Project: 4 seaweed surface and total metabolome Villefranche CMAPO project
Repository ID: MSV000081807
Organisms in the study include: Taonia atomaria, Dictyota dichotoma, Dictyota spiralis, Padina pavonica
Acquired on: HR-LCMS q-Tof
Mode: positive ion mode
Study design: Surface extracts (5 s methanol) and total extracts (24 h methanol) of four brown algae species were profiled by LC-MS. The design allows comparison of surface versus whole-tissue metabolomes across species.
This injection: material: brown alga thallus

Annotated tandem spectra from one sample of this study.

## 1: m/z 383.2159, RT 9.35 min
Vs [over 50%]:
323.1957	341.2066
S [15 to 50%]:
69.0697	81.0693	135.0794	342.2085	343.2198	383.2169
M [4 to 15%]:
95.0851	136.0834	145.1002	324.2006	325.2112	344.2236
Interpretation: C22H32NaO4+; most likely C22H32O4 as [M+Na]+. No structure assigned. Confidence 0.97.
Annotated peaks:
  383.2169: C22H32NaO4+ precursor
  341.2066: C20H30NaO3+ loss of C2H2O
  325.2112: C20H30NaO2+ loss of C2H2O2
  323.1957: C20H28NaO2+ loss of C2H4O2
  145.1002: C11H13+
  135.0794: C9H11O+
  95.0851: C7H11+
  81.0693: C6H9+
  69.0697: C5H9+

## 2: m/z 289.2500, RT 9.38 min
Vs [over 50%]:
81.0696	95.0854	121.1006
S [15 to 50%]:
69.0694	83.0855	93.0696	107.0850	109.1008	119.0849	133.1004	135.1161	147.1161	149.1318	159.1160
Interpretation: Composition C20H33O+; not identified further. Confidence 1.00.
Annotated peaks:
  159.1160: C12H15+ loss of C8H18O
  149.1318: C11H17+ loss of C9H16O
  147.1161: C11H15+ loss of C9H18O
  135.1161: C10H15+ loss of C10H18O
  133.1004: C10H13+ loss of C10H20O
  121.1006: C9H13+ loss of C11H20O
  119.0849: C9H11+ loss of C11H22O
  109.1008: C8H13+ loss of C12H20O
  107.0850: C8H11+ loss of C12H22O
  95.0854: C7H11+ loss of C13H22O
  93.0696: C7H9+ loss of C13H24O
  83.0855: C6H11+
  81.0696: C6H9+
  69.0694: C5H9+

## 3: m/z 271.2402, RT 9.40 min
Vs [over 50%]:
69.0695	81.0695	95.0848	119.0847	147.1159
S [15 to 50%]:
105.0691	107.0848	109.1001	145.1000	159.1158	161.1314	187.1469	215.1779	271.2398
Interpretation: Composition C20H31+; not identified further. Confidence 1.00.
Annotated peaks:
  271.2398: C20H31+ precursor
  215.1779: C16H23+ loss of C4H8
  187.1469: C14H19+ loss of C6H12
  161.1314: C12H17+ loss of C8H14
  159.1158: C12H15+ loss of C8H16
  147.1159: C11H15+ loss of C9H16
  145.1000: C11H13+ loss of C9H18
  119.0847: C9H11+ loss of C11H20
  109.1001: C8H13+ loss of C12H18
  107.0848: C8H11+ loss of C12H20
  105.0691: C8H9+ loss of C12H22
  95.0848: C7H11+ loss of C13H20
  81.0695: C6H9+ loss of C14H22
  69.0695: C5H9+

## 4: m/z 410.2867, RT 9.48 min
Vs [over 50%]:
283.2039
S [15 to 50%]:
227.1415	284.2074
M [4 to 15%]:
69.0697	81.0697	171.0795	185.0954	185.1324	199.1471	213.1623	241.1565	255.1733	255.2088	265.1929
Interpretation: C23H40NO5+; most likely C23H36O5 as [M+NH4]+. No structure assigned. Confidence 0.98.
Annotated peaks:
  283.2039: C20H27O+ loss of C3H13NO4
  265.1929: C20H25+ loss of C3H15NO5
  213.1623: C16H21+ loss of C7H19NO5
  199.1471: C15H19+
  185.1324: C14H17+
  185.0954: C13H13O+
  171.0795: C12H11O+
  81.0697: C6H9+
  69.0697: C5H9+

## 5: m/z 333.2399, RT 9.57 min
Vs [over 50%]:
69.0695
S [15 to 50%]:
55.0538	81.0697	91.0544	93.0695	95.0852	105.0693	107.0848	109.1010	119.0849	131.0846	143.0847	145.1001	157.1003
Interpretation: Composition C21H33O3+; not identified further. Confidence 1.00.
Annotated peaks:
  157.1003: C12H13+ loss of C9H20O3
  145.1001: C11H13+ loss of C10H20O3
  143.0847: C11H11+ loss of C10H22O3
  131.0846: C10H11+
  119.0849: C9H11+
  109.1010: C8H13+
  107.0848: C8H11+
  105.0693: C8H9+
  95.0852: C7H11+
  93.0695: C7H9+
  91.0544: C7H7+
  81.0697: C6H9+
  69.0695: C5H9+
  55.0538: C4H7+

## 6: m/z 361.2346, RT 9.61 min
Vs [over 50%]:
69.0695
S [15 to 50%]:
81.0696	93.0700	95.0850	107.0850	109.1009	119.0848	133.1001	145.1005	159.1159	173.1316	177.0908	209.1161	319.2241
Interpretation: C22H33O4+; most likely C22H32O4 as [M+H]+. No structure assigned. Confidence 0.82.
Annotated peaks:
  319.2241: C20H31O3+ loss of C2H2O
  209.1161: C12H17O3+ loss of C10H16O
  177.0908: C11H13O2+ loss of C11H20O2
  173.1316: C13H17+ loss of C9H16O4
  159.1159: C12H15+
  145.1005: C11H13+
  133.1001: C10H13+
  119.0848: C9H11+
  109.1009: C8H13+
  107.0850: C8H11+
  95.0850: C7H11+
  93.0700: C7H9+
  81.0696: C6H9+
  69.0695: C5H9+

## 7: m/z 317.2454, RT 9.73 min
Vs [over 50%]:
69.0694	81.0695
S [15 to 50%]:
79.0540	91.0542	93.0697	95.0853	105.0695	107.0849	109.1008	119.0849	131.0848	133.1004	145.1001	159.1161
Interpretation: Composition C21H33O2+; not identified further. Confidence 1.00.
Annotated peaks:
  159.1161: C12H15+ loss of C9H18O2
  145.1001: C11H13+ loss of C10H20O2
  133.1004: C10H13+ loss of C11H20O2
  131.0848: C10H11+ loss of C11H22O2
  119.0849: C9H11+ loss of C12H22O2
  109.1008: C8H13+
  107.0849: C8H11+
  105.0695: C8H9+
  95.0853: C7H11+
  93.0697: C7H9+
  91.0542: C7H7+
  81.0695: C6H9+
  79.0540: C6H7+
  69.0694: C5H9+

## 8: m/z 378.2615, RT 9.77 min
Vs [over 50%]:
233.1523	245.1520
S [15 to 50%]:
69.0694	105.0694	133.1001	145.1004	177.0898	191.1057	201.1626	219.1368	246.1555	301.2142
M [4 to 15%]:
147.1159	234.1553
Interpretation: C22H36NO4+; most likely C22H32O4 as [M+NH4]+. No structure assigned. Confidence 0.98.
Annotated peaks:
  301.2142: C20H29O2+ loss of C2H7NO2
  245.1520: C16H21O2+ loss of C6H15NO2
  233.1523: C15H21O2+ loss of C7H15NO2
  219.1368: C14H19O2+ loss of C8H17NO2
  201.1626: C15H21+ loss of C7H15NO4
  191.1057: C12H15O2+ loss of C10H21NO2
  177.0898: C11H13O2+
  147.1159: C11H15+
  145.1004: C11H13+
  133.1001: C10H13+
  105.0694: C8H9+
  69.0694: C5H9+
